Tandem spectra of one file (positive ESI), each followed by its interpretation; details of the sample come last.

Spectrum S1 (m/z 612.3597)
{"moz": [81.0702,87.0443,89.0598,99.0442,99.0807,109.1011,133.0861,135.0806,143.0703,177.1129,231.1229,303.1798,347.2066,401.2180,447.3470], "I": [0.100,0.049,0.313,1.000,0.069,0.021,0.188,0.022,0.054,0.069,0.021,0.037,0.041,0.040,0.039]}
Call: Likely formula C28H50O13 ([M+NH4]+, ion C28H54NO13+). tR 8.3 min.
Peak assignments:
- m/z 81.0702 C6H9+
- m/z 87.0443 C4H7O2+
- m/z 89.0598 C4H9O2+
- m/z 99.0442 C5H7O2+
- m/z 99.0807 C6H11O+
- m/z 133.0861 C6H13O3+
- m/z 143.0703 C7H11O3+
- m/z 177.1129 C8H17O4+
- m/z 347.2066 C17H31O7+

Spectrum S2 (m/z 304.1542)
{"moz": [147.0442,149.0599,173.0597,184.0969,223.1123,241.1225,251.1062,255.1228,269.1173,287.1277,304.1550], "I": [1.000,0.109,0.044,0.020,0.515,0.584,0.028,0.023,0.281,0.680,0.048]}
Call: Likely formula C17H18O4 ([M+NH4]+, ion C17H22NO4+). tR 8.4 min.
Peak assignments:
- m/z 147.0442 C9H7O2+
- m/z 149.0599 C9H9O2+
- m/z 173.0597 C11H9O2+
- m/z 223.1123 C16H15O+ (loss of CH7NO3)
- m/z 241.1225 C16H17O2+ (loss of CH5NO2)
- m/z 269.1173 C17H17O3+ (loss of H2O + NH3)
- m/z 287.1277 C17H19O4+ (loss of NH3)
- m/z 304.1550 C17H22NO4+ precursor

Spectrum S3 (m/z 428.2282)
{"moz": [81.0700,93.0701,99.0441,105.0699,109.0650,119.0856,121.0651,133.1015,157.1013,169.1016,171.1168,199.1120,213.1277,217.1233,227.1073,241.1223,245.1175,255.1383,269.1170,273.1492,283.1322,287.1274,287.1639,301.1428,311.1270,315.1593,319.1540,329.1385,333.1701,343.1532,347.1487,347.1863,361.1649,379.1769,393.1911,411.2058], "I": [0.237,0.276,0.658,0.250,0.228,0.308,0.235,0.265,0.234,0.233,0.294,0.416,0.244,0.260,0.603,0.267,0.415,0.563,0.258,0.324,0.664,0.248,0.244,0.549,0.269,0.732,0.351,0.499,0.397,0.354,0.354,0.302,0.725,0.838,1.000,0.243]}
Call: Likely formula C21H30O8 ([M+NH4]+, ion C21H34NO8+). tR 8.4 min.
Peak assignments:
- m/z 81.0700 C6H9+
- m/z 93.0701 C7H9+
- m/z 99.0441 C5H7O2+
- m/z 105.0699 C8H9+
- m/z 109.0650 C7H9O+
- m/z 119.0856 C9H11+
- m/z 121.0651 C8H9O+
- m/z 133.1015 C10H13+
- m/z 157.1013 C12H13+
- m/z 169.1016 C13H13+
- m/z 171.1168 C13H15+
- m/z 199.1120 C14H15O+
- m/z 213.1277 C15H17O+
- m/z 217.1233 C14H17O2+
- m/z 227.1073 C15H15O2+
- m/z 283.1322 C18H19O3+
- m/z 287.1639 C18H23O3+
- m/z 301.1428 C18H21O4+
- m/z 315.1593 C19H23O4+
- m/z 319.1540 C18H23O5+
- m/z 329.1385 C19H21O5+ (loss of C2H13NO3)
- m/z 333.1701 C19H25O5+ (loss of C2H9NO3)
- m/z 343.1532 C20H23O5+ (loss of CH11NO3)
- m/z 347.1487 C19H23O6+ (loss of C2H11NO2)
- m/z 347.1863 C20H27O5+ (loss of CH7NO3)
- m/z 361.1649 C20H25O6+ (loss of CH9NO2)
- m/z 393.1911 C21H29O7+ (loss of H2O + NH3)

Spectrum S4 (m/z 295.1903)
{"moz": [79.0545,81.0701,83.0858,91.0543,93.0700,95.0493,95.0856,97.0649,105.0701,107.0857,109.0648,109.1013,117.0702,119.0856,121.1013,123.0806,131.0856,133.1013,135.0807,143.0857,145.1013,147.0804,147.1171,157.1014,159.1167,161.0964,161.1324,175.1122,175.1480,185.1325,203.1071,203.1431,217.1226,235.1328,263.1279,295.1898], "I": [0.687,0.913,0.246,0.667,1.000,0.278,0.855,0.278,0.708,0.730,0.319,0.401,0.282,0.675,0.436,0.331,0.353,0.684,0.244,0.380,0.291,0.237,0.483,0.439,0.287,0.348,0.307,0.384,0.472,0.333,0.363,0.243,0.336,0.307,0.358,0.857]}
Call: Ion formula C17H27O4+; adduct and structure open. tR 8.4 min.
Peak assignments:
- m/z 79.0545 C6H7+
- m/z 81.0701 C6H9+
- m/z 83.0858 C6H11+
- m/z 91.0543 C7H7+
- m/z 93.0700 C7H9+
- m/z 95.0493 C6H7O+
- m/z 95.0856 C7H11+
- m/z 97.0649 C6H9O+
- m/z 105.0701 C8H9+
- m/z 107.0857 C8H11+
- m/z 109.0648 C7H9O+
- m/z 109.1013 C8H13+
- m/z 117.0702 C9H9+
- m/z 119.0856 C9H11+
- m/z 121.1013 C9H13+
- m/z 123.0806 C8H11O+
- m/z 131.0856 C10H11+
- m/z 133.1013 C10H13+
- m/z 135.0807 C9H11O+
- m/z 143.0857 C11H11+
- m/z 145.1013 C11H13+
- m/z 147.0804 C10H11O+
- m/z 147.1171 C11H15+
- m/z 157.1014 C12H13+
- m/z 159.1167 C12H15+
- m/z 161.0964 C11H13O+
- m/z 161.1324 C12H17+
- m/z 175.1122 C12H15O+
- m/z 175.1480 C13H19+
- m/z 185.1325 C14H17+
- m/z 203.1431 C14H19O+ (loss of C3H8O3)
- m/z 217.1226 C14H17O2+ (loss of C3H10O2)
- m/z 235.1328 C14H19O3+ (loss of C3H8O)
- m/z 295.1898 C17H27O4+ precursor

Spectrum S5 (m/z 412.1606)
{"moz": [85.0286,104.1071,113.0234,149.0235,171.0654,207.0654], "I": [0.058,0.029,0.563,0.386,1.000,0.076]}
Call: Likely formula C19H22O9 ([M+NH4]+, ion C19H26NO9+). tR 8.4 min.
Peak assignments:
- m/z 85.0286 C4H5O2+
- m/z 113.0234 C5H5O3+
- m/z 149.0235 C8H5O3+
- m/z 171.0654 C8H11O4+
- m/z 207.0654 C11H11O4+

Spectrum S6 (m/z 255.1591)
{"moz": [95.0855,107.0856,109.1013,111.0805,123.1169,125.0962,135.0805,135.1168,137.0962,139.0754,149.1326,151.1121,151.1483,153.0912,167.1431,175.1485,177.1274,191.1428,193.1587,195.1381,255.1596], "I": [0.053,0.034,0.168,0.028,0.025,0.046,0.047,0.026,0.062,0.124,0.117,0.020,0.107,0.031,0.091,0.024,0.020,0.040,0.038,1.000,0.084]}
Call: Ion formula C14H23O4+; adduct and structure open. tR 8.4 min.
Peak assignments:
- m/z 95.0855 C7H11+
- m/z 109.1013 C8H13+
- m/z 125.0962 C8H13O+
- m/z 135.0805 C9H11O+
- m/z 137.0962 C9H13O+
- m/z 139.0754 C8H11O2+
- m/z 149.1326 C11H17+
- m/z 151.1483 C11H19+
- m/z 167.1431 C11H19O+ (loss of C3H4O3)
- m/z 195.1381 C12H19O2+ (loss of C2H4O2)
- m/z 255.1596 C14H23O4+ precursor

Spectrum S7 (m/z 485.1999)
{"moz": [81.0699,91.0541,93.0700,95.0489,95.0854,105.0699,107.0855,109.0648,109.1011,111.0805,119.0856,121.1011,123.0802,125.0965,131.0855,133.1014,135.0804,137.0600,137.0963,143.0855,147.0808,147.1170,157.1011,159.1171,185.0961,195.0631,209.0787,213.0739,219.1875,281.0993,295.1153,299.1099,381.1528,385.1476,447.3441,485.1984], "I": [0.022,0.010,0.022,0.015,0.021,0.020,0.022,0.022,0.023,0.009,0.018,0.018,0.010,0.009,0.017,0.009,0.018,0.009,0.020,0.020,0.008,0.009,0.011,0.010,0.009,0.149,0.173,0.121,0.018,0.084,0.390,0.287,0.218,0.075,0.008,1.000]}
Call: Likely formula C21H34O11 ([M+Na]+, ion C21H34NaO11+). tR 8.5 min.
Possible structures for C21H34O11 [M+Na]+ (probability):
- 0.23 COC(=O)CC(C)OC(=O)CC(C)OC(=O)CC(C)OC(=O)CC(C)OC(=O)CC(C)O (in silico)
- 0.77 not listed
Peak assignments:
- m/z 81.0699 C6H9+
- m/z 93.0700 C7H9+
- m/z 95.0854 C7H11+
- m/z 105.0699 C8H9+
- m/z 107.0855 C8H11+
- m/z 109.0648 C7H9O+
- m/z 109.1011 C8H13+
- m/z 119.0856 C9H11+
- m/z 121.1011 C9H13+
- m/z 131.0855 C10H11+
- m/z 135.0804 C9H11O+
- m/z 137.0963 C9H13O+
- m/z 143.0855 C11H11+
- m/z 195.0631 C8H12NaO4+
- m/z 209.0787 C9H14NaO4+
- m/z 213.0739 C8H14NaO5+
- m/z 281.0993 C12H18NaO6+
- m/z 295.1153 C13H20NaO6+
- m/z 299.1099 C12H20NaO7+
- m/z 381.1528 C17H26NaO8+
- m/z 385.1476 C16H26NaO9+
- m/z 485.1984 C21H34NaO11+ precursor

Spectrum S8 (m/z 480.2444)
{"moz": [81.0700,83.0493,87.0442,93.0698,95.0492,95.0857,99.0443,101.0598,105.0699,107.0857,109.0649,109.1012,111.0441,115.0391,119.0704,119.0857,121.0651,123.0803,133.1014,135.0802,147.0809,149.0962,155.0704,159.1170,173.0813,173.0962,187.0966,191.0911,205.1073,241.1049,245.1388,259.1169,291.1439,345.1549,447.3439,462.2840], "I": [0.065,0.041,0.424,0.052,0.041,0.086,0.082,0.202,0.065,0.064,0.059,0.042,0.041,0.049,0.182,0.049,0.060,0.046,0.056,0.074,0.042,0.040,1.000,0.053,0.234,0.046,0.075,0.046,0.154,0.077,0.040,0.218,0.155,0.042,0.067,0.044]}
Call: Likely formula C21H34O11 ([M+NH4]+, ion C21H38NO11+). tR 8.5 min.
Possible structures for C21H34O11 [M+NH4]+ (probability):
- 0.18 COC(=O)CC(C)OC(=O)CC(C)OC(=O)CC(C)OC(=O)CC(C)OC(=O)CC(C)O (in silico)
- 0.82 not listed
Peak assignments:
- m/z 81.0700 C6H9+
- m/z 83.0493 C5H7O+
- m/z 87.0442 C4H7O2+
- m/z 93.0698 C7H9+
- m/z 95.0492 C6H7O+
- m/z 95.0857 C7H11+
- m/z 99.0443 C5H7O2+
- m/z 101.0598 C5H9O2+
- m/z 105.0699 C8H9+
- m/z 107.0857 C8H11+
- m/z 109.0649 C7H9O+
- m/z 109.1012 C8H13+
- m/z 111.0441 C6H7O2+
- m/z 115.0391 C5H7O3+
- m/z 119.0704 C5H11O3+
- m/z 119.0857 C9H11+
- m/z 121.0651 C8H9O+
- m/z 123.0803 C8H11O+
- m/z 133.1014 C10H13+
- m/z 135.0802 C9H11O+
- m/z 147.0809 C10H11O+
- m/z 155.0704 C8H11O3+
- m/z 159.1170 C12H15+
- m/z 173.0813 C8H13O4+
- m/z 173.0962 C12H13O+
- m/z 187.0966 C9H15O4+
- m/z 191.0911 C8H15O5+
- m/z 205.1073 C9H17O5+
- m/z 259.1169 C12H19O6+
- m/z 291.1439 C13H23O7+
- m/z 345.1549 C16H25O8+

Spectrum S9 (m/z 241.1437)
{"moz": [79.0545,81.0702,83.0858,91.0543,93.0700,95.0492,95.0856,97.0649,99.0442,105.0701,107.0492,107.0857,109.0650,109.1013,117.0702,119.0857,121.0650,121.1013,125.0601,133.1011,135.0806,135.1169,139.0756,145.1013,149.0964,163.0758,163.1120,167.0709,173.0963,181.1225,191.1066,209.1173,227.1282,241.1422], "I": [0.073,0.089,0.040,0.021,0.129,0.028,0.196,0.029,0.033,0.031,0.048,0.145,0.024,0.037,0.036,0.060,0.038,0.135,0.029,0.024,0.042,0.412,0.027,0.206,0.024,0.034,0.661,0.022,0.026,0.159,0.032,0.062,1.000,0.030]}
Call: Likely formula C13H20O4 ([M+H]+, ion C13H21O4+). tR 8.6 min.
Peak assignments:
- m/z 79.0545 C6H7+
- m/z 81.0702 C6H9+
- m/z 93.0700 C7H9+
- m/z 95.0856 C7H11+
- m/z 107.0492 C7H7O+
- m/z 107.0857 C8H11+
- m/z 119.0857 C9H11+
- m/z 121.1013 C9H13+
- m/z 135.0806 C9H11O+
- m/z 135.1169 C10H15+
- m/z 145.1013 C11H13+ (loss of C2H8O4)
- m/z 163.1120 C11H15O+ (loss of C2H6O3)
- m/z 181.1225 C11H17O2+ (loss of C2H4O2)
- m/z 209.1173 C12H17O3+ (loss of CH4O)
- m/z 227.1282 C12H19O4+ (loss of CH2)
- m/z 241.1422 C13H21O4+ precursor

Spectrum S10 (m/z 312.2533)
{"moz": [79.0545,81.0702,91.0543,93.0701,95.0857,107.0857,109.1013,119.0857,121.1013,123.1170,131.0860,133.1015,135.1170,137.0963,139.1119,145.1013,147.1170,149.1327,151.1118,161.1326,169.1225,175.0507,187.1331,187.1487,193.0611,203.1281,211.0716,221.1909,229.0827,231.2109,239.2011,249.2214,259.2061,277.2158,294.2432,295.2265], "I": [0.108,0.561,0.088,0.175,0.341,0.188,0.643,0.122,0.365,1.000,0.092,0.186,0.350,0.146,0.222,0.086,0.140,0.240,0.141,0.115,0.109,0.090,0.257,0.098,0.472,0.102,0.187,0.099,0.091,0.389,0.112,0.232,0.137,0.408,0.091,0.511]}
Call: Ion formula C18H34NO3+; adduct and structure open. tR 8.6 min.
Peak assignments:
- m/z 79.0545 C6H7+
- m/z 81.0702 C6H9+
- m/z 91.0543 C7H7+
- m/z 93.0701 C7H9+
- m/z 95.0857 C7H11+
- m/z 107.0857 C8H11+
- m/z 109.1013 C8H13+
- m/z 119.0857 C9H11+
- m/z 121.1013 C9H13+
- m/z 123.1170 C9H15+
- m/z 131.0860 C10H11+
- m/z 133.1015 C10H13+
- m/z 135.1170 C10H15+
- m/z 137.0963 C9H13O+
- m/z 139.1119 C9H15O+
- m/z 145.1013 C11H13+
- m/z 147.1170 C11H15+
- m/z 149.1327 C11H17+
- m/z 151.1118 C10H15O+
- m/z 161.1326 C12H17+
- m/z 169.1225 C10H17O2+
- m/z 187.1331 C10H19O3+
- m/z 221.1909 C15H25O+ (loss of C3H9NO2)
- m/z 231.2109 C17H27+ (loss of CH7NO3)
- m/z 239.2011 C15H27O2+ (loss of C3H7NO)
- m/z 249.2214 C17H29O+ (loss of CH5NO2)
- m/z 259.2061 C18H27O+ (loss of 2 H2O + NH3)
- m/z 277.2158 C18H29O2+ (loss of H2O + NH3)
- m/z 294.2432 C18H32NO2+ (loss of H2O)
- m/z 295.2265 C18H31O3+ (loss of NH3)

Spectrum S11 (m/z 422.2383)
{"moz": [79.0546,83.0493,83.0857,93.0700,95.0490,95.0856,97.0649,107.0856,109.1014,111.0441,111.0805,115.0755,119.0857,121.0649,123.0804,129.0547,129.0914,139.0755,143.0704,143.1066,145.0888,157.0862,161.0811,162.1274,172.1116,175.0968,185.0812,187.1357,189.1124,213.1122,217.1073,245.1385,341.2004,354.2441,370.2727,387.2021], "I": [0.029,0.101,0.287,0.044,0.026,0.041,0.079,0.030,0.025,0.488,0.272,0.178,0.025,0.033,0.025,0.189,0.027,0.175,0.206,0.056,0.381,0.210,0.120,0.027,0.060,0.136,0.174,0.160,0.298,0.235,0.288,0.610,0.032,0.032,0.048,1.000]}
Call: Ion formula C19H36NO9+; adduct and structure open. tR 8.6 min.
Peak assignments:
- m/z 83.0493 C5H7O+
- m/z 83.0857 C6H11+
- m/z 93.0700 C7H9+
- m/z 95.0856 C7H11+
- m/z 97.0649 C6H9O+
- m/z 111.0441 C6H7O2+
- m/z 111.0805 C7H11O+
- m/z 115.0755 C6H11O2+
- m/z 129.0547 C6H9O3+
- m/z 139.0755 C8H11O2+
- m/z 143.0704 C7H11O3+
- m/z 143.1066 C8H15O2+
- m/z 157.0862 C8H13O3+
- m/z 161.0811 C7H13O4+
- m/z 172.1116 C12H14N+
- m/z 175.0968 C8H15O4+
- m/z 185.0812 C9H13O4+
- m/z 187.1357 C13H17N+•
- m/z 189.1124 C9H17O4+
- m/z 213.1122 C11H17O4+
- m/z 217.1073 C10H17O5+
- m/z 245.1385 C12H21O5+
- m/z 387.2021 C19H31O8+ (loss of H2O + NH3)

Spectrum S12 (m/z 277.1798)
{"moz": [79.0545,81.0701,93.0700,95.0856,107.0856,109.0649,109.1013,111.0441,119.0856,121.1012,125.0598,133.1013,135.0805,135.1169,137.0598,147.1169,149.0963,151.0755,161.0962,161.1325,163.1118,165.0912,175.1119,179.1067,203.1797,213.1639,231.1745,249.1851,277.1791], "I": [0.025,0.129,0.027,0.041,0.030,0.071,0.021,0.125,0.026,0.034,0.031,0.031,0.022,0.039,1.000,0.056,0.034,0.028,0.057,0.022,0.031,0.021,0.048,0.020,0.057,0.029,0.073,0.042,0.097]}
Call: Ion formula C17H25O3+; adduct and structure open. tR 8.9 min.
Peak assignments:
- m/z 81.0701 C6H9+
- m/z 95.0856 C7H11+
- m/z 109.0649 C7H9O+
- m/z 111.0441 C6H7O2+
- m/z 137.0598 C8H9O2+
- m/z 147.1169 C11H15+
- m/z 161.0962 C11H13O+
- m/z 175.1119 C12H15O+
- m/z 203.1797 C15H23+ (loss of C2H2O3)
- m/z 231.1745 C16H23O+ (loss of CH2O2)
- m/z 249.1851 C16H25O2+ (loss of CO)
- m/z 277.1791 C17H25O3+ precursor

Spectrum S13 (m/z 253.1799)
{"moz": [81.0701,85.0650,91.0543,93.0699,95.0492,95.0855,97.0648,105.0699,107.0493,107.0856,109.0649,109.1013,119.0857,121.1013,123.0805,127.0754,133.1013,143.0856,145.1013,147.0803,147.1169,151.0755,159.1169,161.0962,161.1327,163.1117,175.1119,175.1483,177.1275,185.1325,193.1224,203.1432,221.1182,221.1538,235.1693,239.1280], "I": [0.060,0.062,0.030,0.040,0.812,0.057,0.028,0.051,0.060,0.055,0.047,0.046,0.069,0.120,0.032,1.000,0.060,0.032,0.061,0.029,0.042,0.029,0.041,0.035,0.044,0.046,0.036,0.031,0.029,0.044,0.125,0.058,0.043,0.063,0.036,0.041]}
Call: Likely formula C15H24O3 ([M+H]+, ion C15H25O3+). tR 8.9 min.
Peak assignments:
- m/z 81.0701 C6H9+
- m/z 85.0650 C5H9O+
- m/z 93.0699 C7H9+
- m/z 95.0492 C6H7O+
- m/z 95.0855 C7H11+
- m/z 105.0699 C8H9+
- m/z 107.0493 C7H7O+
- m/z 107.0856 C8H11+
- m/z 109.0649 C7H9O+
- m/z 109.1013 C8H13+
- m/z 119.0857 C9H11+
- m/z 121.1013 C9H13+
- m/z 127.0754 C7H11O2+
- m/z 133.1013 C10H13+
- m/z 147.1169 C11H15+
- m/z 159.1169 C12H15+ (loss of C3H10O3)
- m/z 161.1327 C12H17+ (loss of C3H8O3)
- m/z 163.1117 C11H15O+ (loss of C4H10O2)
- m/z 185.1325 C14H17+ (loss of CH8O3)
- m/z 193.1224 C12H17O2+ (loss of C3H8O)
- m/z 203.1432 C14H19O+ (loss of CH6O2)
- m/z 221.1538 C14H21O2+ (loss of CH4O)

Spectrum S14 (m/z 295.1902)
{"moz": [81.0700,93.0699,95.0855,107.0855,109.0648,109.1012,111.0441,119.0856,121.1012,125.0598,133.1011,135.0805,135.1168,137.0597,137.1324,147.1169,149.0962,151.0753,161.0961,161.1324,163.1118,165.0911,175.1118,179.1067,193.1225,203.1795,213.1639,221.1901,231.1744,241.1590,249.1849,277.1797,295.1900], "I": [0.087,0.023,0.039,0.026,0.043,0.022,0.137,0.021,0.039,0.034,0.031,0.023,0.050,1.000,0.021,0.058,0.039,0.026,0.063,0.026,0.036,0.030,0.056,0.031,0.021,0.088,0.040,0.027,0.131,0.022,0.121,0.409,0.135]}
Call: Ion formula C17H27O4+; adduct and structure open. tR 8.9 min.
Peak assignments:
- m/z 81.0700 C6H9+
- m/z 109.0648 C7H9O+
- m/z 111.0441 C6H7O2+
- m/z 135.1168 C10H15+
- m/z 137.0597 C8H9O2+
- m/z 147.1169 C11H15+
- m/z 161.0961 C11H13O+
- m/z 175.1118 C12H15O+
- m/z 203.1795 C15H23+ (loss of C2H4O4)
- m/z 213.1639 C16H21+ (loss of CH6O4)
- m/z 231.1744 C16H23O+ (loss of CH2O2 + H2O)
- m/z 249.1849 C16H25O2+ (loss of CH2O2)
- m/z 277.1797 C17H25O3+ (loss of H2O)
- m/z 295.1900 C17H27O4+ precursor

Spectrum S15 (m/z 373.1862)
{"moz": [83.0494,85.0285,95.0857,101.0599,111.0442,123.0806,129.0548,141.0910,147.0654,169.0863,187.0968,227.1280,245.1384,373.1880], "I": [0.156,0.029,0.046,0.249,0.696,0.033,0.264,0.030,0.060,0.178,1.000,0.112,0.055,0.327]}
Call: Ion formula C18H29O8+; adduct and structure open. tR 9.0 min.
Peak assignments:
- m/z 83.0494 C5H7O+
- m/z 95.0857 C7H11+
- m/z 101.0599 C5H9O2+
- m/z 111.0442 C6H7O2+
- m/z 129.0548 C6H9O3+
- m/z 147.0654 C6H11O4+
- m/z 169.0863 C9H13O3+
- m/z 187.0968 C9H15O4+
- m/z 227.1280 C12H19O4+
- m/z 245.1384 C12H21O5+
- m/z 373.1880 C18H29O8+ precursor

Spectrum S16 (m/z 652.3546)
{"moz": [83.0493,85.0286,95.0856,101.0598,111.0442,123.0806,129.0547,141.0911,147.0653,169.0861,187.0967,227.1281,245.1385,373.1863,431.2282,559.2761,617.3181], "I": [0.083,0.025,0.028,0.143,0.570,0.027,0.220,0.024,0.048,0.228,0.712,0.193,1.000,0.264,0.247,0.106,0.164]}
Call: Likely formula C30H50O14 ([M+NH4]+, ion C30H54NO14+). Likely class: Carboxylic acids and derivatives. tR 9.0 min.
Peak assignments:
- m/z 83.0493 C5H7O+
- m/z 101.0598 C5H9O2+
- m/z 111.0442 C6H7O2+
- m/z 129.0547 C6H9O3+
- m/z 147.0653 C6H11O4+
- m/z 169.0861 C9H13O3+
- m/z 187.0967 C9H15O4+
- m/z 227.1281 C12H19O4+
- m/z 245.1385 C12H21O5+
- m/z 373.1863 C18H29O8+
- m/z 431.2282 C21H35O9+
- m/z 559.2761 C27H43O12+ (loss of C3H11NO2)
- m/z 617.3181 C30H49O13+ (loss of H2O + NH3)

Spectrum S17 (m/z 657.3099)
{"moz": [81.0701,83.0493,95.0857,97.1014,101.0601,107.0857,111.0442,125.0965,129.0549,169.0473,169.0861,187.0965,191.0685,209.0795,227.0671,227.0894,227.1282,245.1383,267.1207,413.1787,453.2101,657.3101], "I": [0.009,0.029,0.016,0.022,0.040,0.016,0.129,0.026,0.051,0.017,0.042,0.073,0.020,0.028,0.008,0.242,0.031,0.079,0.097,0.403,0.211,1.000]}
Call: Likely formula C30H50O14 ([M+Na]+, ion C30H50NaO14+). Likely class: Carboxylic acids and derivatives. tR 9.0 min.
Peak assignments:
- m/z 83.0493 C5H7O+
- m/z 97.1014 C7H13+
- m/z 101.0601 C5H9O2+
- m/z 111.0442 C6H7O2+
- m/z 125.0965 C8H13O+
- m/z 129.0549 C6H9O3+
- m/z 169.0473 C6H10NaO4+
- m/z 169.0861 C9H13O3+
- m/z 187.0965 C9H15O4+
- m/z 191.0685 C9H12NaO3+
- m/z 209.0795 C9H14NaO4+
- m/z 227.0894 C9H16NaO5+
- m/z 227.1282 C12H19O4+
- m/z 245.1383 C12H21O5+
- m/z 267.1207 C12H20NaO5+
- m/z 413.1787 C18H30NaO9+
- m/z 453.2101 C21H34NaO9+
- m/z 657.3101 C30H50NaO14+ precursor

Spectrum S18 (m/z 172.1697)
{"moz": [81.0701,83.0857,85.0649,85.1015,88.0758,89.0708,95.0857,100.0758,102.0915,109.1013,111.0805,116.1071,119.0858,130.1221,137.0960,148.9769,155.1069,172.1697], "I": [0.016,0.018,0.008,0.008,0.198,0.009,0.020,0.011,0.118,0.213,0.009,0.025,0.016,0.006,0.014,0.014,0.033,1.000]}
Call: Likely formula C10H21NO ([M+H]+, ion C10H22NO+). tR 9.0 min.
Possible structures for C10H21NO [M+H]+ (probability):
- 0.19 Decanamide, CCCCCCCCCC(N)=O
- 0.81 not listed
Peak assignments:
- m/z 81.0701 C6H9+ (loss of C4H13NO)
- m/z 83.0857 C6H11+ (loss of C4H11NO)
- m/z 88.0758 C4H10NO+ (loss of C6H12)
- m/z 95.0857 C7H11+ (loss of C3H11NO)
- m/z 100.0758 C5H10NO+ (loss of C5H12)
- m/z 102.0915 C5H12NO+ (loss of C5H10)
- m/z 109.1013 C8H13+ (loss of C2H9NO)
- m/z 116.1071 C6H14NO+ (loss of C4H8)
- m/z 172.1697 C10H22NO+ precursor

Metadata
Source given for the study: environmental samples
MS platform: Q Exactive
Extract: solid-phase extraction (PPL)
Setting: coral reef, Moorea
Material: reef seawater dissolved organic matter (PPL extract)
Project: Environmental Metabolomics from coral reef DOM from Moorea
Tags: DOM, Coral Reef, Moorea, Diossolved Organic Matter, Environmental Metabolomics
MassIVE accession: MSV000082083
